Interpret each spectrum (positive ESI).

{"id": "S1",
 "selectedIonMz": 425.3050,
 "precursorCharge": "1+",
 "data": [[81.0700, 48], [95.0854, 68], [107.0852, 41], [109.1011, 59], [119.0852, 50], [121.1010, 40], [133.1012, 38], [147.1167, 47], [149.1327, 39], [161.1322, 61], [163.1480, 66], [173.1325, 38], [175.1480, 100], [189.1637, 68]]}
Level 3: related to the [M+H]+ ion of 3-Hydroxy-11-ursen-28,13-olide, CC1CCC23CCC4(C)C5(C)CCC6C(C)(C)C(O)CCC6(C)C5C=CC4(OC2=O)C3C1C, with -C2H6 (-30.0470 Da). (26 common, 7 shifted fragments) Likely C28H40O3, observed as [M+H]+. Treat the relationship as a lead only. Retention time: 5.4 min.
Peaks: m/z 189.1637 C14H21+; m/z 175.1480 C13H19+; m/z 173.1325 C13H17+; m/z 163.1480 C12H19+; m/z 161.1322 C12H17+; m/z 149.1327 C11H17+; m/z 147.1167 C11H15+; m/z 133.1012 C10H13+; m/z 121.1010 C9H13+; m/z 119.0852 C9H11+; m/z 109.1011 C8H13+; m/z 107.0852 C8H11+; m/z 95.0854 C7H11+; m/z 81.0700 C6H9+

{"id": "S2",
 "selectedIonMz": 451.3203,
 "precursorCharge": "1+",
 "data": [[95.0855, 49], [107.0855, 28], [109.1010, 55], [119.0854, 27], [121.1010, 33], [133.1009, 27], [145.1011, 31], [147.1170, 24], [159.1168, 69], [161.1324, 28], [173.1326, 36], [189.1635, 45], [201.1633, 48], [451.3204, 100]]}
Ion formula C30H43O3+; adduct and structure open. Retention time: 5.4 min.
Peaks: m/z 451.3204 C30H43O3+ (precursor); m/z 201.1633 C15H21+; m/z 189.1635 C14H21+; m/z 173.1326 C13H17+; m/z 161.1324 C12H17+; m/z 159.1168 C12H15+; m/z 147.1170 C11H15+; m/z 145.1011 C11H13+; m/z 133.1009 C10H13+; m/z 121.1010 C9H13+; m/z 119.0854 C9H11+; m/z 109.1010 C8H13+; m/z 107.0855 C8H11+; m/z 95.0855 C7H11+

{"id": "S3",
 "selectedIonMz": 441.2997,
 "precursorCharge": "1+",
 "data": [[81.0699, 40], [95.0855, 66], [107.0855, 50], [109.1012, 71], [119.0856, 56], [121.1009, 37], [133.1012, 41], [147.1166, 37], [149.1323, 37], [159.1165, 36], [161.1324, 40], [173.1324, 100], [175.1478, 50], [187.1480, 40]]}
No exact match. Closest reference: Asiatic Acid, CC1CCC2(C(=O)O)CCC3(C)C(=CCC4C5(C)CC(O)C(O)C(C)(CO)C5CCC43C)C2C1C ([M+H-H2O]+ 471.3469), shifted by -30.0470 (-C2H6). 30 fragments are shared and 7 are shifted. Ion formula C28H41O4+. The link is tentative. Retention time: 5.4 min.
Peaks: m/z 187.1480 C14H19+; m/z 175.1478 C13H19+; m/z 173.1324 C13H17+; m/z 161.1324 C12H17+; m/z 159.1165 C12H15+; m/z 149.1323 C11H17+; m/z 147.1166 C11H15+; m/z 133.1012 C10H13+; m/z 121.1009 C9H13+; m/z 119.0856 C9H11+; m/z 109.1012 C8H13+; m/z 107.0855 C8H11+; m/z 95.0855 C7H11+; m/z 81.0699 C6H9+

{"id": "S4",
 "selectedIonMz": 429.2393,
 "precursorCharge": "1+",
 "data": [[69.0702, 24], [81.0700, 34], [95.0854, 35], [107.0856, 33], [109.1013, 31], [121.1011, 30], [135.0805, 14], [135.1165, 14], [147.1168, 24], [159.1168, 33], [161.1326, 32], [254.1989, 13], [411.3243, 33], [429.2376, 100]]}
Level 3: related to the [M+K]+ ion of 3Beta-Hydroxy-23,24-Bisnorchol-5-Enic Acid, CC(C(=O)O)C1CCC2C3CC=C4CC(O)CCC4(C)C3CCC12C, with +C2H4O (+44.0262 Da). 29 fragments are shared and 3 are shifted. Ion C24H38KO4+, neutral C24H38O4. The formula is firmer than the structure. Retention time: 5.4 min.
Peaks: m/z 429.2376 C24H38KO4+ (precursor); m/z 161.1326 C12H17+; m/z 159.1168 C12H15+; m/z 147.1168 C11H15+; m/z 135.1165 C10H15+; m/z 135.0805 C9H11O+; m/z 121.1011 C9H13+; m/z 109.1013 C8H13+; m/z 107.0856 C8H11+; m/z 95.0854 C7H11+; m/z 81.0700 C6H9+; m/z 69.0702 C5H9+

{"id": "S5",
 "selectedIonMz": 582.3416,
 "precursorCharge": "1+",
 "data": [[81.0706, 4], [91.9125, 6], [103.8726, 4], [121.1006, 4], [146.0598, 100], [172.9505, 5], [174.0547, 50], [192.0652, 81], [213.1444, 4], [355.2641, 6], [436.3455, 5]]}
Ion C34H48NO7+, likely [M+H]+ of C34H47NO7; structure open. Retention time: 5.5 min.
Ranked candidates for C34H47NO7 [M+H]+: CC(CCC(=O)O)C1CCC2C3C(O)CC4CC(OC(=O)CC5C(=O)Nc6ccccc65)CCC4(C)C3CC(O)C12C (in silico) 0.17; not listed 0.83
Peaks: m/z 355.2641 C24H35O2+; m/z 192.0652 C10H10NO3+; m/z 174.0547 C10H8NO2+; m/z 146.0598 C9H8NO+; m/z 121.1006 C9H13+; m/z 81.0706 C6H9+

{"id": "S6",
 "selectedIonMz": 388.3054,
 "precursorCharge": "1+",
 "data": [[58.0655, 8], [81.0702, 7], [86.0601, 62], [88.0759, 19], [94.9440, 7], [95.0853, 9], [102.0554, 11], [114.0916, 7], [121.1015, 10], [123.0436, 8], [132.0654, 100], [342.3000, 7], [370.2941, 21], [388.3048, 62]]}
Ion C21H42NO5+, likely [M+H]+ of C21H41NO5; structure open. Retention time: 5.6 min.
Peaks: m/z 388.3048 C21H42NO5+ (precursor); m/z 370.2941 C21H40NO4+; m/z 342.3000 C20H40NO3+; m/z 132.0654 C5H10NO3+; m/z 123.0436 C7H7O2+; m/z 121.1015 C9H13+; m/z 114.0916 C6H12NO+; m/z 102.0554 C4H8NO2+; m/z 95.0853 C7H11+; m/z 88.0759 C4H10NO+; m/z 86.0601 C4H8NO+; m/z 81.0702 C6H9+; m/z 58.0655 C3H8N+

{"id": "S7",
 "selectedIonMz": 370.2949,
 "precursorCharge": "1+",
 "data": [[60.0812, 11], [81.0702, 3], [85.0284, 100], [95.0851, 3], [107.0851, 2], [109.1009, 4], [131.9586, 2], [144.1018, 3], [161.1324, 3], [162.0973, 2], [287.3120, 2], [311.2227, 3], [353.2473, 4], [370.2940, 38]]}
Lipid: CAR 14:1 (C21H39NO4, [M+H]+). Possibly an in-source product of S6. Retention time: 5.7 min.
Peaks: m/z 370.2940 C21H40NO4+ (precursor); m/z 85.0284 C4H5O2+; m/z 60.0812 C3H10N+

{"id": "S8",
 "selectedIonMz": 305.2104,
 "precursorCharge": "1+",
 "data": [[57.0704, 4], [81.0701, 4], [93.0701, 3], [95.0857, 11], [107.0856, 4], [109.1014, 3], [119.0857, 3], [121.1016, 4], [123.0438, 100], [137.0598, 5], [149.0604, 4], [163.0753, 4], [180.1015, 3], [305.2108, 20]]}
Ion formula C19H29O3+; adduct and structure open. Retention time: 5.7 min.
Peaks: m/z 305.2108 C19H29O3+ (precursor); m/z 149.0604 C9H9O2+; m/z 137.0598 C8H9O2+; m/z 123.0438 C7H7O2+; m/z 95.0857 C7H11+

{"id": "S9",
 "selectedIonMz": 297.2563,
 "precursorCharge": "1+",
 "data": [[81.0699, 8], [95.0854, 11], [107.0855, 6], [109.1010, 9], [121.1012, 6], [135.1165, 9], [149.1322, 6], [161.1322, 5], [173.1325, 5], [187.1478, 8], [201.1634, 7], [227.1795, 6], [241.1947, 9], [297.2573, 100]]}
Ion formula C22H33+; adduct and structure open. Retention time: 5.8 min.
Peaks: m/z 297.2573 C22H33+ (precursor); m/z 241.1947 C18H25+; m/z 227.1795 C17H23+; m/z 201.1634 C15H21+; m/z 187.1478 C14H19+; m/z 173.1325 C13H17+; m/z 161.1322 C12H17+; m/z 149.1322 C11H17+; m/z 135.1165 C10H15+; m/z 121.1012 C9H13+; m/z 109.1010 C8H13+; m/z 107.0855 C8H11+; m/z 95.0854 C7H11+; m/z 81.0699 C6H9+

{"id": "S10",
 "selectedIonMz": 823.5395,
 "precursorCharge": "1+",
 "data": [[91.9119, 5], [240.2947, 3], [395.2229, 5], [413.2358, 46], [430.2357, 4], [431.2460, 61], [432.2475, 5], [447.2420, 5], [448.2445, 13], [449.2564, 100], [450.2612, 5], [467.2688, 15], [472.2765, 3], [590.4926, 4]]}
Unassigned. Retention time: 5.8 min.

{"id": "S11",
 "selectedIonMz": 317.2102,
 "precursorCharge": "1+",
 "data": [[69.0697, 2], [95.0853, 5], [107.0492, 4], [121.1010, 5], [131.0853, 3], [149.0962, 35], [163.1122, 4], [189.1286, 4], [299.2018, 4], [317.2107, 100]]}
Ion formula C20H29O3+; adduct and structure open. Likely class: Prenol lipids. Retention time: 5.9 min.
Peaks: m/z 317.2107 C20H29O3+ (precursor); m/z 163.1122 C11H15O+; m/z 149.0962 C10H13O+; m/z 131.0853 C10H11+; m/z 121.1010 C9H13+; m/z 107.0492 C7H7O+; m/z 95.0853 C7H11+; m/z 69.0697 C5H9+

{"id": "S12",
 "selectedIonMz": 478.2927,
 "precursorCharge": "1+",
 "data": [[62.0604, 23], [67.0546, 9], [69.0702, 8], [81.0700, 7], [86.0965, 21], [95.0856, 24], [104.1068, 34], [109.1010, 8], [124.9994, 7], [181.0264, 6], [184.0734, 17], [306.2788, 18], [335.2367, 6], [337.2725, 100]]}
Ion formula C23H45NO7P+; adduct and structure open. Likely class: Glycerophospholipids. Retention time: 6.0 min.
Peaks: m/z 337.2725 C21H37O3+; m/z 306.2788 C20H36NO+; m/z 184.0734 C5H15NO4P+; m/z 181.0264 C5H10O5P+; m/z 124.9994 C2H6O4P+; m/z 109.1010 C8H13+; m/z 104.1068 C5H14NO+; m/z 95.0856 C7H11+; m/z 86.0965 C5H12N+; m/z 81.0700 C6H9+; m/z 69.0702 C5H9+; m/z 67.0546 C5H7+; m/z 62.0604 C2H8NO+

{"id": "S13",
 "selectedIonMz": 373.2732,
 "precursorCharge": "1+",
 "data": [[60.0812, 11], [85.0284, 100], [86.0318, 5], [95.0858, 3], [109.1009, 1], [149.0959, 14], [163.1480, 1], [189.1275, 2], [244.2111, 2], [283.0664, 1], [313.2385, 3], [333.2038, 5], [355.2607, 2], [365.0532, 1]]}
Ion formula C24H37O3+; adduct and structure open. Retention time: 6.0 min.
Peaks: m/z 149.0959 C10H13O+; m/z 85.0284 C4H5O2+

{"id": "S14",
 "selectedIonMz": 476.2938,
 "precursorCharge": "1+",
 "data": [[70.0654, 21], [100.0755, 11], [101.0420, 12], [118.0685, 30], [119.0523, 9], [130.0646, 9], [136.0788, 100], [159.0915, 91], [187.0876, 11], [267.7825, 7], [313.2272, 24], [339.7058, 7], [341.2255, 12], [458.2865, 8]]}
Ion C26H42N3O3S+, likely [M+H]+ of C26H41N3O3S; structure open. Likely class: Carboxylic acids and derivatives. Retention time: 6.1 min.
Ranked candidates for C26H41N3O3S [M+H]+: CCCCCCCCCC(=O)NC(Cc1c[nH]c2ccccc12)C(=O)NC(CO)CCSC (in silico) 0.17; not listed 0.83
Peaks: m/z 341.2255 C18H33N2O2S+; m/z 313.2272 C20H29N2O+; m/z 159.0915 C10H11N2+; m/z 136.0788 C5H14NOS+; m/z 130.0646 C9H8N+; m/z 119.0523 C5H11OS+; m/z 118.0685 C5H12NS+; m/z 101.0420 C5H9S+; m/z 100.0755 C5H10NO+; m/z 70.0654 C4H8N+

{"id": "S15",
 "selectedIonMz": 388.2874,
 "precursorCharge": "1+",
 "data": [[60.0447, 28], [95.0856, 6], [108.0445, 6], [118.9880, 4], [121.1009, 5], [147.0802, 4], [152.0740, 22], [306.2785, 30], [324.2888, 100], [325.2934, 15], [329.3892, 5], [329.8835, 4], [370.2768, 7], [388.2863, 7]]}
Best formula C21H41NO3S as [M+H]+; not identified further. Retention time: 6.2 min.
Peaks: m/z 388.2863 C21H42NO3S+ (precursor); m/z 370.2768 C21H40NO2S+; m/z 324.2888 C20H38NO2+; m/z 306.2785 C20H36NO+; m/z 152.0740 C5H14NO2S+; m/z 147.0802 C10H11O+; m/z 121.1009 C9H13+; m/z 108.0445 C6H6NO+; m/z 95.0856 C7H11+; m/z 60.0447 C2H6NO+

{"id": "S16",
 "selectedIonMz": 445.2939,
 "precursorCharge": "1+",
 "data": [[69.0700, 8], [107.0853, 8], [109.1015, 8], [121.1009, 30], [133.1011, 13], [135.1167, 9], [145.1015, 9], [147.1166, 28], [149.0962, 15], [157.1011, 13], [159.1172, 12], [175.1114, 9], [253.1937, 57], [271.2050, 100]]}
Ion C27H41O5+, likely [M+H]+ of C27H40O5; structure open. Likely class: Steroids and steroid derivatives. Retention time: 6.2 min.
Peaks: m/z 271.2050 C19H27O+; m/z 175.1114 C12H15O+; m/z 159.1172 C12H15+; m/z 157.1011 C12H13+; m/z 149.0962 C10H13O+; m/z 147.1166 C11H15+; m/z 145.1015 C11H13+; m/z 135.1167 C10H15+; m/z 133.1011 C10H13+; m/z 121.1009 C9H13+; m/z 109.1015 C8H13+; m/z 107.0853 C8H11+; m/z 69.0700 C5H9+

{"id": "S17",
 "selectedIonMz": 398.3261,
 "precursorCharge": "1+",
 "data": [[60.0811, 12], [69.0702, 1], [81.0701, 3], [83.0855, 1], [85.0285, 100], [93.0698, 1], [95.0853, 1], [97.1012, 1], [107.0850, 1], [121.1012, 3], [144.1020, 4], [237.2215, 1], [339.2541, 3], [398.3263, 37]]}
Ion formula C23H44NO4+; adduct and structure open. Likely class: Fatty Acyls. Retention time: 6.3 min.
Peaks: m/z 398.3263 C23H44NO4+ (precursor); m/z 85.0285 C4H5O2+; m/z 60.0811 C3H10N+

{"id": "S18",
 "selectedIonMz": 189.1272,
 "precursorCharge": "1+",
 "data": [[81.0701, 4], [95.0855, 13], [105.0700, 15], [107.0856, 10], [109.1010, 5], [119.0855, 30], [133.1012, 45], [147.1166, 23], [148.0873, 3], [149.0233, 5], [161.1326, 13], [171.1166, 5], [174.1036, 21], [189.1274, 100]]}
Ion formula C13H17O+; adduct and structure open. Retention time: 6.3 min.
Peaks: m/z 189.1274 C13H17O+ (precursor); m/z 174.1036 C12H14O+•; m/z 171.1166 C13H15+; m/z 161.1326 C12H17+; m/z 147.1166 C11H15+; m/z 133.1012 C10H13+; m/z 119.0855 C9H11+; m/z 109.1010 C8H13+; m/z 107.0856 C8H11+; m/z 105.0700 C8H9+; m/z 95.0855 C7H11+; m/z 81.0701 C6H9+

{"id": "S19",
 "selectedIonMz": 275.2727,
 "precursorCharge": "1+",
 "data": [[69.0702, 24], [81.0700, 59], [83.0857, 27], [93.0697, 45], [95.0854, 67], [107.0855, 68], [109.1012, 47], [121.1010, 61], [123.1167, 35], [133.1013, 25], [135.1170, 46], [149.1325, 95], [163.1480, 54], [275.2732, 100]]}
Ion formula C20H35+; adduct and structure open. Retention time: 6.4 min.
Peaks: m/z 275.2732 C20H35+ (precursor); m/z 163.1480 C12H19+; m/z 149.1325 C11H17+; m/z 135.1170 C10H15+; m/z 133.1013 C10H13+; m/z 123.1167 C9H15+; m/z 121.1010 C9H13+; m/z 109.1012 C8H13+; m/z 107.0855 C8H11+; m/z 95.0854 C7H11+; m/z 93.0697 C7H9+; m/z 83.0857 C6H11+; m/z 81.0700 C6H9+; m/z 69.0702 C5H9+

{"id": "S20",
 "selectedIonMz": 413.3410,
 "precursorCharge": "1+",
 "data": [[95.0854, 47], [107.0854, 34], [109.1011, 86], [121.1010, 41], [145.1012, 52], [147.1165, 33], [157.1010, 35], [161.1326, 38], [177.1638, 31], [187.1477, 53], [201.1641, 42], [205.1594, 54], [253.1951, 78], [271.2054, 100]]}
Ion C28H45O2+, likely [M+H]+ of C28H44O2; structure open. Likely class: Steroids and steroid derivatives. Retention time: 6.5 min.
Ranked candidates for C28H44O2 [M+H]+: CC1CCC2(CC1)OC1CC3C4CC=C5CC(O)CCC5(C)C4CCC3(C)C1C2C 0.20; not listed 0.80
Peaks: m/z 271.2054 C19H27O+; m/z 253.1951 C19H25+; m/z 205.1594 C14H21O+; m/z 201.1641 C15H21+; m/z 187.1477 C14H19+; m/z 177.1638 C13H21+; m/z 161.1326 C12H17+; m/z 157.1010 C12H13+; m/z 147.1165 C11H15+; m/z 145.1012 C11H13+; m/z 121.1010 C9H13+; m/z 109.1011 C8H13+; m/z 107.0854 C8H11+; m/z 95.0854 C7H11+

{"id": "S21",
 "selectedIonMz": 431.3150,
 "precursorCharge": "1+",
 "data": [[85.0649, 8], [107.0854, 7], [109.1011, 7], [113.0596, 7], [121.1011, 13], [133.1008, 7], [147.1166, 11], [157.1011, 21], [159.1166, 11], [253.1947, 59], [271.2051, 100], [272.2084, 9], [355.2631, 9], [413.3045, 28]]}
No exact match. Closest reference: diosgenin, CC1CCC2(OC1)OC1CC3C4CC=C5CC(O)CCC5(C)C4CCC3(C)C1C2C ([M+H]+ 415.3207), shifted by +15.9949 (+O). 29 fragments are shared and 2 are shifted. That gives C27H42O4 ([M+H]+). Reads as an extra oxygen (hydroxylated or oxidized form). The link is tentative. Retention time: 6.5 min.
Peaks: m/z 271.2051 C19H27O+; m/z 253.1947 C19H25+; m/z 159.1166 C12H15+; m/z 157.1011 C12H13+; m/z 147.1166 C11H15+; m/z 133.1008 C10H13+; m/z 121.1011 C9H13+; m/z 109.1011 C8H13+; m/z 107.0854 C8H11+

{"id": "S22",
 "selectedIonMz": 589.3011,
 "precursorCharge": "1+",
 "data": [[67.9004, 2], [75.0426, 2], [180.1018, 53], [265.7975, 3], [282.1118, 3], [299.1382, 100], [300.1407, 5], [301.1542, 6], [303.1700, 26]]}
Ion formula C33H41N4O6+; adduct and structure open. Retention time: 6.6 min.
Peaks: m/z 303.1700 C17H23N2O3+; m/z 301.1542 C17H21N2O3+; m/z 299.1382 C17H19N2O3+; m/z 180.1018 C10H14NO2+

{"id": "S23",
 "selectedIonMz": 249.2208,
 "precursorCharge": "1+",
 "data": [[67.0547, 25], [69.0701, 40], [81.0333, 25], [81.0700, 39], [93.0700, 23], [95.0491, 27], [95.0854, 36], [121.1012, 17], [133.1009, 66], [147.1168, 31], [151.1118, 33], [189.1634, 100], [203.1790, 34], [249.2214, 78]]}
Ion formula C17H29O+; adduct and structure open. Retention time: 6.6 min.
Peaks: m/z 249.2214 C17H29O+ (precursor); m/z 203.1790 C15H23+; m/z 189.1634 C14H21+; m/z 151.1118 C10H15O+; m/z 147.1168 C11H15+; m/z 133.1009 C10H13+; m/z 121.1012 C9H13+; m/z 95.0854 C7H11+; m/z 95.0491 C6H7O+; m/z 93.0700 C7H9+; m/z 81.0700 C6H9+; m/z 81.0333 C5H5O+; m/z 69.0701 C5H9+; m/z 67.0547 C5H7+

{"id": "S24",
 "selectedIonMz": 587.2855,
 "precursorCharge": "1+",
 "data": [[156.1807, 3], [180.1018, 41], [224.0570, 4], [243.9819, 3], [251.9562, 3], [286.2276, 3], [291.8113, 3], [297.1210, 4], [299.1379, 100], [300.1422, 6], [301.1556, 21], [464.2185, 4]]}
Ion C33H39N4O6+, likely [M+H]+ of C33H38N4O6; structure open. Likely class: Tetrapyrroles and derivatives. Retention time: 6.7 min.
Ranked candidates for C33H38N4O6 [M+H]+: C=CC1=C(C)C(=Cc2[nH]c(Cc3[nH]c(CC4NC(=O)C(C)=C4C=C)c(C)c3CCC(=O)O)c(CCC(=O)O)c2C)NC1=O 0.44; not listed 0.56
Peaks: m/z 464.2185 C26H30N3O5+; m/z 301.1556 C17H21N2O3+; m/z 299.1379 C17H19N2O3+; m/z 180.1018 C10H14NO2+

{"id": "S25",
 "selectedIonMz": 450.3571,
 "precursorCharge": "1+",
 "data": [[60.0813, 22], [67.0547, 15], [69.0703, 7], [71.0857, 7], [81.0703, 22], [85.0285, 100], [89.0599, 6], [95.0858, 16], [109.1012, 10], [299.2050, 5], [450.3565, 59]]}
Ion formula C27H48NO4+; adduct and structure open. Likely class: Fatty Acyls. Retention time: 6.7 min.
Peaks: m/z 450.3565 C27H48NO4+ (precursor); m/z 109.1012 C8H13+; m/z 95.0858 C7H11+; m/z 85.0285 C4H5O2+; m/z 81.0703 C6H9+; m/z 71.0857 C5H11+; m/z 69.0703 C5H9+; m/z 67.0547 C5H7+; m/z 60.0813 C3H10N+

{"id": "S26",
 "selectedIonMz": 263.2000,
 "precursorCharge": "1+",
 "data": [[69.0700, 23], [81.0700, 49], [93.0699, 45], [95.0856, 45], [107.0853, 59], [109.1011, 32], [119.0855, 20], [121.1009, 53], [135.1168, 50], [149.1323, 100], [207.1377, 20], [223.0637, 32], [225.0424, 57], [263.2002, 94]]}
Ion formula C17H27O2+; adduct and structure open. Retention time: 6.8 min.
Peaks: m/z 263.2002 C17H27O2+ (precursor); m/z 207.1377 C13H19O2+; m/z 149.1323 C11H17+; m/z 135.1168 C10H15+; m/z 121.1009 C9H13+; m/z 119.0855 C9H11+; m/z 109.1011 C8H13+; m/z 107.0853 C8H11+; m/z 95.0856 C7H11+; m/z 93.0699 C7H9+; m/z 81.0700 C6H9+; m/z 69.0700 C5H9+

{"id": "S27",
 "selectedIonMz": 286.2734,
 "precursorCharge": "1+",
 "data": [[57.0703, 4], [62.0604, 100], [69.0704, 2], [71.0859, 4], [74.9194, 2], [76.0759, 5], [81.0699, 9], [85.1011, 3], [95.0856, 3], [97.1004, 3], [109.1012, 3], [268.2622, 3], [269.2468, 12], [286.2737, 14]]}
C17H35NO2, seen as [M+H]+. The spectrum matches Pentadecanoyl Ethanolamide, CCCCCCCCCCCCCCC(=O)NCCO (MSI level 2). Lipid shorthand: NAE 15:0. Chain, branch and double-bond positions are not determined. Retention time: 6.8 min.
Peaks: m/z 286.2737 C17H36NO2+ (precursor); m/z 269.2468 C17H33O2+; m/z 109.1012 C8H13+; m/z 95.0856 C7H11+; m/z 85.1011 C6H13+; m/z 81.0699 C6H9+; m/z 71.0859 C5H11+; m/z 69.0704 C5H9+; m/z 62.0604 C2H8NO+; m/z 57.0703 C4H9+

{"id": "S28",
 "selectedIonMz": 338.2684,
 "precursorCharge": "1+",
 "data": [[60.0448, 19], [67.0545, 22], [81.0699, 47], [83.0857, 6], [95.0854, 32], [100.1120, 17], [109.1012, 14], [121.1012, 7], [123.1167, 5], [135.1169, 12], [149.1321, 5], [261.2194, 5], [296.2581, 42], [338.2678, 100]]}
Ion formula C20H36NO3+; adduct and structure open. Retention time: 6.9 min.
Peaks: m/z 338.2678 C20H36NO3+ (precursor); m/z 296.2581 C18H34NO2+; m/z 149.1321 C11H17+; m/z 135.1169 C10H15+; m/z 123.1167 C9H15+; m/z 121.1012 C9H13+; m/z 109.1012 C8H13+; m/z 100.1120 C6H14N+; m/z 95.0854 C7H11+; m/z 83.0857 C6H11+; m/z 81.0699 C6H9+; m/z 67.0545 C5H7+; m/z 60.0448 C2H6NO+

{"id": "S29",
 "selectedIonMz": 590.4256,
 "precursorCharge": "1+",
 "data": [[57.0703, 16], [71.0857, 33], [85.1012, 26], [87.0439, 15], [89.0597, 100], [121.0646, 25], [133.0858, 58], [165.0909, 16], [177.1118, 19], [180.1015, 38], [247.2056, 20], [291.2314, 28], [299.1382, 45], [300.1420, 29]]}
Ion formula C31H60NO9+; adduct and structure open. Retention time: 6.9 min.
Peaks: m/z 291.2314 C19H31O2+; m/z 247.2056 C17H27O+; m/z 180.1015 C10H14NO2+; m/z 165.0909 C10H13O2+; m/z 121.0646 C8H9O+; m/z 87.0439 C4H7O2+; m/z 85.1012 C6H13+; m/z 71.0857 C5H11+; m/z 57.0703 C4H9+

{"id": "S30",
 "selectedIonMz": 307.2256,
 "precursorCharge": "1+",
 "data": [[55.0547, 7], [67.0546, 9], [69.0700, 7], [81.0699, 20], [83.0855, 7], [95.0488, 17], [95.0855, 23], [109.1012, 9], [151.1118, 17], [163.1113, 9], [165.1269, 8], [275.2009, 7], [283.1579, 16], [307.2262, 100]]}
Best ion formula, uncertain: C19H31O3+. Retention time: 7.0 min.
Peaks: m/z 307.2262 C19H31O3+ (precursor); m/z 275.2009 C18H27O2+; m/z 165.1269 C11H17O+; m/z 163.1113 C11H15O+; m/z 151.1118 C10H15O+; m/z 109.1012 C8H13+; m/z 95.0855 C7H11+; m/z 95.0488 C6H7O+; m/z 83.0855 C6H11+; m/z 81.0699 C6H9+; m/z 69.0700 C5H9+; m/z 67.0546 C5H7+; m/z 55.0547 C4H7+

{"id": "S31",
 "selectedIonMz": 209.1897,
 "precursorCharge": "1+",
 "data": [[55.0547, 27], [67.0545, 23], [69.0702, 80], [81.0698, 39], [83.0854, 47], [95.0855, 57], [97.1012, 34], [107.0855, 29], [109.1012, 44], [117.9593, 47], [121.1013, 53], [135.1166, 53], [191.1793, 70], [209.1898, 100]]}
Ion formula C14H25O+; adduct and structure open. Likely class: Fatty Acyls. Retention time: 7.0 min.
Peaks: m/z 209.1898 C14H25O+ (precursor); m/z 191.1793 C14H23+; m/z 135.1166 C10H15+; m/z 121.1013 C9H13+; m/z 109.1012 C8H13+; m/z 107.0855 C8H11+; m/z 97.1012 C7H13+; m/z 95.0855 C7H11+; m/z 83.0854 C6H11+; m/z 81.0698 C6H9+; m/z 69.0702 C5H9+; m/z 67.0545 C5H7+; m/z 55.0547 C4H7+

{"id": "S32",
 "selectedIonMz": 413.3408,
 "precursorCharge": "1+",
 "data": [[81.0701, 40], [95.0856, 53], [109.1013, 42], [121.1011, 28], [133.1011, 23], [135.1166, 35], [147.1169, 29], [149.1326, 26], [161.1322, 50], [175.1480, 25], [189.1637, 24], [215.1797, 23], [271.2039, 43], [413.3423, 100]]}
Ion formula C28H45O2+; adduct and structure open. Retention time: 7.0 min.
Peaks: m/z 413.3423 C28H45O2+ (precursor); m/z 215.1797 C16H23+; m/z 189.1637 C14H21+; m/z 175.1480 C13H19+; m/z 161.1322 C12H17+; m/z 149.1326 C11H17+; m/z 147.1169 C11H15+; m/z 135.1166 C10H15+; m/z 133.1011 C10H13+; m/z 121.1011 C9H13+; m/z 109.1013 C8H13+; m/z 95.0856 C7H11+; m/z 81.0701 C6H9+

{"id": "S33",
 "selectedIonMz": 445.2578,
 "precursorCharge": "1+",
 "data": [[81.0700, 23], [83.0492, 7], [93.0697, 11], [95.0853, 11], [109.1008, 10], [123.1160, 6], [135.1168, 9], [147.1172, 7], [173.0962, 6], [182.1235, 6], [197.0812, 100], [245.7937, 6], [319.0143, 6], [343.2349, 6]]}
Ion formula C26H37O6+; adduct and structure open. Retention time: 7.0 min.
Peaks: m/z 197.0812 C10H13O4+; m/z 173.0962 C12H13O+; m/z 147.1172 C11H15+; m/z 135.1168 C10H15+; m/z 123.1160 C9H15+; m/z 109.1008 C8H13+; m/z 95.0853 C7H11+; m/z 93.0697 C7H9+; m/z 83.0492 C5H7O+; m/z 81.0700 C6H9+

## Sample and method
Sample origin: Mus musculus
Instrument: Q Exactive
Sample: material: stool; strain: C57BL/6N; sleep: ad libitum; latitude and longitude as deposited: 42.06 N, 87.67 W; method: C18 reverse phase, positive mode, Q Exactive; time: surgery; extract: methanol-water (1:1); treatment: BBS (control)
Study: ONR Primary - Stool
Tags: sleep, GNPS, ONR, Stool, Metabolomics
Accession: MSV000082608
